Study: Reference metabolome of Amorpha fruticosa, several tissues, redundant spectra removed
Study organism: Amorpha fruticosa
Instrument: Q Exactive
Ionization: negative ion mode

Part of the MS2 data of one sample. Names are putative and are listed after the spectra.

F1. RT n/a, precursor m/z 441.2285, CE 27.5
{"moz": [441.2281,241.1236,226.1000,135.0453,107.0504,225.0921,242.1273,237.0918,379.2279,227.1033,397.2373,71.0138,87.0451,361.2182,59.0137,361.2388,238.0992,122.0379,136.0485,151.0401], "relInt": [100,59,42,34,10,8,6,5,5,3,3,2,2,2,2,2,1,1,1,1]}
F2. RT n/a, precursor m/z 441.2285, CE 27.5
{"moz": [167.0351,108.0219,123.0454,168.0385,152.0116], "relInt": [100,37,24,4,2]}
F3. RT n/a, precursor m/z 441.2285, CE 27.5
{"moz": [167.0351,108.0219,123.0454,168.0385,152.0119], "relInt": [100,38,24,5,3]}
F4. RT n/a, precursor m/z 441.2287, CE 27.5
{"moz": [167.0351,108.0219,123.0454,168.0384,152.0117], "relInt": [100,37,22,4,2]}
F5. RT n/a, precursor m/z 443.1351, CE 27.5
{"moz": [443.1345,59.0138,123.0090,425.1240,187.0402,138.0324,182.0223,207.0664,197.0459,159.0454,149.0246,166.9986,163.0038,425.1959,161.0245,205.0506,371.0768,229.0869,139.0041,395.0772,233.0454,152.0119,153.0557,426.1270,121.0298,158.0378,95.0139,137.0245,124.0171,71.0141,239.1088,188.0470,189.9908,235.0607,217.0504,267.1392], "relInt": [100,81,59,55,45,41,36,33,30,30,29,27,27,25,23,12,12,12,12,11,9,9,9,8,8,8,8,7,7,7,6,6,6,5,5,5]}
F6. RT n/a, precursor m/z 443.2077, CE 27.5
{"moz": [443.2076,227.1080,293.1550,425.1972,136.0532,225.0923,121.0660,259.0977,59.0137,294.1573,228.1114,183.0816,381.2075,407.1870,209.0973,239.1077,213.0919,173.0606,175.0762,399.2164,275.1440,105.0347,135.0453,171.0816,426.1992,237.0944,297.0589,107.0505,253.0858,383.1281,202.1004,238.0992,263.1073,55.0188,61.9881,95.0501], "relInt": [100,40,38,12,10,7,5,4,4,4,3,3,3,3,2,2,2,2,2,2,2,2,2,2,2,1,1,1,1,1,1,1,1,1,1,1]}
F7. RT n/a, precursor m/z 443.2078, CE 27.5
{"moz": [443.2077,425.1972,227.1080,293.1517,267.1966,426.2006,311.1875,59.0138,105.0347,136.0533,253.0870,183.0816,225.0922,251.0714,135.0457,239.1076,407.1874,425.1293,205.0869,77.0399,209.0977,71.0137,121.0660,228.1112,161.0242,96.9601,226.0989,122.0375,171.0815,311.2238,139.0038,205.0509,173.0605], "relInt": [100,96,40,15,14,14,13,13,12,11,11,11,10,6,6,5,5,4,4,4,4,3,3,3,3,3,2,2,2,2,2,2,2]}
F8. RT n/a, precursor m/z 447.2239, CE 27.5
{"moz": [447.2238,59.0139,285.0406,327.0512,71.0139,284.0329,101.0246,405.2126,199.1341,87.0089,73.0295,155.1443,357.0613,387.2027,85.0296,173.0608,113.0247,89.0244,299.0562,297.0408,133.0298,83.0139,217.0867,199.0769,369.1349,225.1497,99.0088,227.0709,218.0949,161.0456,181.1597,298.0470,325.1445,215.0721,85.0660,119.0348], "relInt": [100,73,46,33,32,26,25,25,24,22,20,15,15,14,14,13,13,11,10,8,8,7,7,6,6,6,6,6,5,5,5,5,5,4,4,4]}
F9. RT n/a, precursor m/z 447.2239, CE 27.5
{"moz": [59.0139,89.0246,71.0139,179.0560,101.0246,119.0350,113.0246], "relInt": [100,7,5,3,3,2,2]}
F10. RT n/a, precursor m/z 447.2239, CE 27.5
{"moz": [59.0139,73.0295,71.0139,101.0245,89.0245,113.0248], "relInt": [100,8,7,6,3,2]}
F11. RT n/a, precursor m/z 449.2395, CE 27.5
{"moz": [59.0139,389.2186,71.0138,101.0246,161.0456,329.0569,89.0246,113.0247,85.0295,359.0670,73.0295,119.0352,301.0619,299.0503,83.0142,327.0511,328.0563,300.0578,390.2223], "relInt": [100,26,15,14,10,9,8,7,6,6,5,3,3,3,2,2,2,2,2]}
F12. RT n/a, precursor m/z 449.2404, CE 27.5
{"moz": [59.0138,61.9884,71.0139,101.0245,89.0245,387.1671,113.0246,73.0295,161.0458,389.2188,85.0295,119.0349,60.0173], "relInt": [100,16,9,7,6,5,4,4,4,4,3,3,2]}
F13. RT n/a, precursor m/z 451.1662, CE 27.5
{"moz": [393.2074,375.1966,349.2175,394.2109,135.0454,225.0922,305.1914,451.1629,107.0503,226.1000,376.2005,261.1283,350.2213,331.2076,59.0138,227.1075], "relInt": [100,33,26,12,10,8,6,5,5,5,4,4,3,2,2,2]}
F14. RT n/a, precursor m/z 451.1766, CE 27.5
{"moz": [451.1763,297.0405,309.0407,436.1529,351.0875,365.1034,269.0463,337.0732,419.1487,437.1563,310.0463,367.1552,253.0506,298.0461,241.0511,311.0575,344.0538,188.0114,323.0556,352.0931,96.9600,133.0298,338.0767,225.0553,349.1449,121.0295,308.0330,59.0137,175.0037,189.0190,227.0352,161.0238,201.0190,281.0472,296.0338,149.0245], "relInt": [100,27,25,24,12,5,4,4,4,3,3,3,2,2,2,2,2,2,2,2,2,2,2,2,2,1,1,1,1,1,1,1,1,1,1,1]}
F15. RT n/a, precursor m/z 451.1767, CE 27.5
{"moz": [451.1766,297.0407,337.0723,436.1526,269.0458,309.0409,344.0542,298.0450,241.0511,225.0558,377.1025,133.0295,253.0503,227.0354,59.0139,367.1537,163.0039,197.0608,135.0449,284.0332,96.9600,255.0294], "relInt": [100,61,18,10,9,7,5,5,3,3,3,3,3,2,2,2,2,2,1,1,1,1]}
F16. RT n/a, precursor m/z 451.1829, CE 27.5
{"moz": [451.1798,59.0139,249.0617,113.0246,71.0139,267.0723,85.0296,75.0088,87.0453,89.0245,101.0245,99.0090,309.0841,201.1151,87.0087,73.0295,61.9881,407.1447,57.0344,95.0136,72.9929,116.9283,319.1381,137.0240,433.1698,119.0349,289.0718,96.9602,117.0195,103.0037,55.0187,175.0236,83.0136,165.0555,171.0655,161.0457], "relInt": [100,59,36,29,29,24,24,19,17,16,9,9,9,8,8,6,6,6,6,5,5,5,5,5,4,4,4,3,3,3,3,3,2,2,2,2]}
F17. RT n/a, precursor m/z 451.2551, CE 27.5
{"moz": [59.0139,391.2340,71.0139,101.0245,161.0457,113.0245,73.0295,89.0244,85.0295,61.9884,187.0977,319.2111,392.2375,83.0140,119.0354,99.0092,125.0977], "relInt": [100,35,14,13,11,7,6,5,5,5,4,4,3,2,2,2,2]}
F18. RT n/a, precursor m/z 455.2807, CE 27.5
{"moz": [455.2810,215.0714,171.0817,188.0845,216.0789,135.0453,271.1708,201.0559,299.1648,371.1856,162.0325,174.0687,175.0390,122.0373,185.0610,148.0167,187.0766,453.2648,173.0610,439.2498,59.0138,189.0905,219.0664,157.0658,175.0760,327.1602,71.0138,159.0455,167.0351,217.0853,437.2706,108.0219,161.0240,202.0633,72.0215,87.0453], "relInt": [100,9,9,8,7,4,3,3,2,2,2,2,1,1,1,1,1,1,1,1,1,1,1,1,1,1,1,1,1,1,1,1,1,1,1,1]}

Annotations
F1 (441.2285): Likely formula C26H34O6 ([M-H]-, ion C26H33O6-).
Structure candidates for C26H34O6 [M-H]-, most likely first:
- COc1cc(CCc2ccccc2)c(C(=O)O)c(O)c1CC=C(C)CCC(O)C(C)(C)O (in silico) 0.13
- COc1cc(CCc2ccccc2)c(C(=O)O)c(O)c1CC(O)C(C)(O)CCC=C(C)C (in silico) 0.05
- none of these 0.82
Assigned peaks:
- m/z 71.0138 C3H3O2-
- m/z 107.0504 C7H7O-
- m/z 135.0453 C8H7O2-
- m/z 225.0921 C15H13O2-
- m/z 226.1000 C15H14O2-•
- m/z 237.0918 C16H13O2-
- m/z 241.1236 C16H17O2-
- m/z 379.2279 C25H31O3- (CH2O3 lost)
- m/z 441.2281 C26H33O6- precursor
F2 (441.2285): Likely formula C26H34O6 ([M-H]-, ion C26H33O6-).
Assigned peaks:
- m/z 108.0219 C6H4O2-•
- m/z 123.0454 C7H7O2-
- m/z 167.0351 C8H7O4-
F3 (441.2285): Likely formula C26H34O6 ([M-H]-, ion C26H33O6-).
Assigned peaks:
- m/z 108.0219 C6H4O2-•
- m/z 123.0454 C7H7O2-
- m/z 167.0351 C8H7O4-
F4 (441.2287): Likely formula C26H34O6 ([M-H]-, ion C26H33O6-).
Assigned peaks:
- m/z 108.0219 C6H4O2-•
- m/z 123.0454 C7H7O2-
- m/z 167.0351 C8H7O4-
F5 (443.1351): Likely formula C23H24O9 ([M-H]-, ion C23H23O9-).
Assigned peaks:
- m/z 59.0138 C2H3O2-
- m/z 71.0141 C3H3O2-
- m/z 95.0139 C5H3O2-
- m/z 121.0298 C7H5O2-
- m/z 137.0245 C7H5O3-
- m/z 138.0324 C7H6O3-•
- m/z 149.0246 C8H5O3-
- m/z 152.0119 C7H4O4-•
- m/z 153.0557 C8H9O3-
- m/z 159.0454 C10H7O2-
- m/z 161.0245 C9H5O3-
- m/z 182.0223 C8H6O5-•
- m/z 187.0402 C11H7O3-
- m/z 197.0459 C9H9O5-
- m/z 205.0506 C11H9O4-
- m/z 207.0664 C11H11O4-
- m/z 217.0504 C12H9O4-
- m/z 229.0869 C14H13O3-
- m/z 233.0454 C12H9O5-
- m/z 235.0607 C12H11O5-
- m/z 239.1088 C16H15O2-
- m/z 267.1392 C18H19O2- (C5H4O7 lost)
- m/z 371.0768 C19H15O8- (C4H8O lost)
- m/z 395.0772 C21H15O8- (C2H8O lost)
- m/z 425.1240 C23H21O8- (H2O lost)
- m/z 443.1345 C23H23O9- precursor
F6 (443.2077): Likely formula C25H32O7 ([M-H]-, ion C25H31O7-).
Assigned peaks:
- m/z 59.0137 C2H3O2-
- m/z 105.0347 C7H5O-
- m/z 121.0660 C8H9O-
- m/z 135.0453 C8H7O2-
- m/z 136.0532 C8H8O2-•
- m/z 173.0606 C11H9O2-
- m/z 175.0762 C11H11O2-
- m/z 183.0816 C13H11O-
- m/z 209.0973 C15H13O-
- m/z 213.0919 C14H13O2-
- m/z 225.0923 C15H13O2-
- m/z 227.1080 C15H15O2-
- m/z 239.1077 C16H15O2-
- m/z 259.0977 C15H15O4- (C10H16O3 lost)
- m/z 275.1440 C20H19O- (C5H12O6 lost)
- m/z 293.1550 C20H21O2- (C5H10O5 lost)
- m/z 381.2075 C24H29O4- (CH2O3 lost)
- m/z 407.1870 C25H27O5- (2 H2O lost)
- m/z 425.1972 C25H29O6- (H2O lost)
- m/z 443.2076 C25H31O7- precursor
F7 (443.2078): Likely formula C25H32O7 ([M-H]-, ion C25H31O7-).
Assigned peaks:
- m/z 59.0138 C2H3O2-
- m/z 77.0399 C6H5-
- m/z 105.0347 C7H5O-
- m/z 135.0457 C8H7O2-
- m/z 136.0533 C8H8O2-•
- m/z 183.0816 C13H11O-
- m/z 205.0869 C12H13O3-
- m/z 225.0922 C15H13O2-
- m/z 227.1080 C15H15O2-
- m/z 239.1076 C16H15O2-
- m/z 251.0714 C16H11O3- (C9H20O4 lost)
- m/z 253.0870 C16H13O3- (C9H18O4 lost)
- m/z 311.1875 C17H27O5- (C8H4O2 lost)
- m/z 407.1874 C25H27O5- (2 H2O lost)
- m/z 425.1972 C25H29O6- (H2O lost)
- m/z 443.2077 C25H31O7- precursor
F8 (447.2239): Ion formula C21H35O10-; adduct and structure open.
Assigned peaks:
- m/z 59.0139 C2H3O2-
- m/z 71.0139 C3H3O2-
- m/z 73.0295 C3H5O2-
- m/z 83.0139 C4H3O2-
- m/z 85.0296 C4H5O2-
- m/z 85.0660 C5H9O-
- m/z 87.0089 C3H3O3-
- m/z 89.0244 C3H5O3-
- m/z 99.0088 C4H3O3-
- m/z 101.0246 C4H5O3-
- m/z 113.0247 C5H5O3-
- m/z 119.0348 C4H7O4-
- m/z 133.0298 C8H5O2-
- m/z 155.1443 C10H19O-
- m/z 161.0456 C6H9O5-
- m/z 173.0608 C11H9O2-
- m/z 181.1597 C12H21O-
- m/z 199.0769 C13H11O2-
- m/z 199.1341 C11H19O3-
- m/z 215.0721 C13H11O3-
- m/z 217.0867 C13H13O3-
- m/z 225.1497 C13H21O3-
- m/z 227.0709 C14H11O3-
- m/z 387.2027 C19H31O8- (C2H4O2 lost)
- m/z 405.2126 C19H33O9- (C2H2O lost)
- m/z 447.2238 C21H35O10- precursor
F9 (447.2239): Ion formula C21H35O10-; adduct and structure open.
Assigned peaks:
- m/z 59.0139 C2H3O2-
- m/z 71.0139 C3H3O2-
- m/z 89.0246 C3H5O3-
F10 (447.2239): Ion formula C21H35O10-; adduct and structure open. Likely class: Prenol lipids.
Assigned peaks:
- m/z 59.0139 C2H3O2-
- m/z 71.0139 C3H3O2-
- m/z 73.0295 C3H5O2-
- m/z 101.0245 C4H5O3-
F11 (449.2395): Ion formula C21H37O10-; adduct and structure open.
Assigned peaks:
- m/z 59.0139 C2H3O2-
- m/z 71.0138 C3H3O2-
- m/z 73.0295 C3H5O2-
- m/z 85.0295 C4H5O2-
- m/z 89.0246 C3H5O3-
- m/z 101.0246 C4H5O3-
- m/z 113.0247 C5H5O3-
- m/z 161.0456 C6H9O5-
- m/z 389.2186 C19H33O8- (C2H4O2 lost)
F12 (449.2404): Ion formula C21H37O10-; adduct and structure open.
Assigned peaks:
- m/z 59.0138 C2H3O2-
- m/z 71.0139 C3H3O2-
- m/z 73.0295 C3H5O2-
- m/z 89.0245 C3H5O3-
- m/z 101.0245 C4H5O3-
- m/z 113.0246 C5H5O3-
- m/z 387.1671 C18H27O9- (C3H10O lost)
F13 (451.1662): Unassigned.
F14 (451.1766): Likely formula C26H28O7 ([M-H]-, ion C26H27O7-).
Assigned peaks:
- m/z 59.0137 C2H3O2-
- m/z 121.0295 C7H5O2-
- m/z 133.0298 C8H5O2-
- m/z 161.0238 C9H5O3-
- m/z 225.0553 C14H9O3-
- m/z 227.0352 C13H7O4-
- m/z 241.0511 C14H9O4-
- m/z 253.0506 C15H9O4- (C11H18O3 lost)
- m/z 269.0463 C15H9O5- (C11H18O2 lost)
- m/z 297.0405 C16H9O6- (C10H18O lost)
- m/z 309.0407 C17H9O6- (C9H18O lost)
- m/z 311.0575 C17H11O6- (C9H16O lost)
- m/z 323.0556 C18H11O6- (C8H16O lost)
- m/z 337.0732 C19H13O6- (C7H14O lost)
- m/z 349.1449 C22H21O4- (C4H6O3 lost)
- m/z 351.0875 C20H15O6- (C6H12O lost)
- m/z 365.1034 C21H17O6- (C5H10O lost)
- m/z 367.1552 C22H23O5- (C4H4O2 lost)
- m/z 436.1529 C25H24O7-•
- m/z 451.1763 C26H27O7- precursor
F15 (451.1767): Likely formula C26H28O7 ([M-H]-, ion C26H27O7-). Likely class: Isoflavonoids.
Assigned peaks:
- m/z 133.0295 C8H5O2-
- m/z 225.0558 C14H9O3-
- m/z 241.0511 C14H9O4-
- m/z 253.0503 C15H9O4- (C11H18O3 lost)
- m/z 269.0458 C15H9O5- (C11H18O2 lost)
- m/z 297.0407 C16H9O6- (C10H18O lost)
- m/z 309.0409 C17H9O6- (C9H18O lost)
- m/z 337.0723 C19H13O6- (C7H14O lost)
- m/z 377.1025 C22H17O6- (C4H10O lost)
- m/z 436.1526 C25H24O7-•
- m/z 451.1766 C26H27O7- precursor
F16 (451.1829): No annotation.
F17 (451.2551): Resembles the [M+HCOO]- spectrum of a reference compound (CC(O)CCC1C(COC2OC(CO)C(O)C(O)C2O)CC(O)CC1(C)C, m/z 437.2392); the precursor differs by +CH2. (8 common, 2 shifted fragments) Likely C20H38O8, observed as [M+HCOO]-. Likely change: one more CH2 (methylated form or homolog). The link is tentative.
Assigned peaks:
- m/z 59.0139 C2H3O2-
- m/z 71.0139 C3H3O2-
- m/z 73.0295 C3H5O2-
- m/z 85.0295 C4H5O2-
- m/z 89.0244 C3H5O3-
- m/z 101.0245 C4H5O3-
- m/z 113.0245 C5H5O3-
- m/z 161.0457 C6H9O5-
- m/z 391.2340 C19H35O8- (C2H4O2 lost)
F18 (455.2807): Likely formula C28H40O5 ([M-H]-, ion C28H39O5-).
Assigned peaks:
- m/z 59.0138 C2H3O2-
- m/z 71.0138 C3H3O2-
- m/z 87.0453 C4H7O2-
- m/z 122.0373 C7H6O2-•
- m/z 135.0453 C8H7O2-
- m/z 157.0658 C11H9O-
- m/z 159.0455 C10H7O2-
- m/z 161.0240 C9H5O3-
- m/z 162.0325 C9H6O3-•
- m/z 167.0351 C8H7O4-
- m/z 171.0817 C12H11O-
- m/z 173.0610 C11H9O2-
- m/z 174.0687 C11H10O2-•
- m/z 175.0760 C11H11O2-
- m/z 185.0610 C12H9O2-
- m/z 187.0766 C12H11O2-
- m/z 188.0845 C12H12O2-•
- m/z 201.0559 C12H9O3-
- m/z 215.0714 C13H11O3-
- m/z 216.0789 C13H12O3-•
- m/z 219.0664 C12H11O4-
- m/z 271.1708 C18H23O2- (C10H16O3 lost)
- m/z 299.1648 C19H23O3- (C9H16O2 lost)
- m/z 327.1602 C20H23O4- (C8H16O lost)
- m/z 437.2706 C28H37O4- (H2O lost)
- m/z 439.2498 C27H35O5- (CH4 lost)
- m/z 455.2810 C28H39O5- precursor
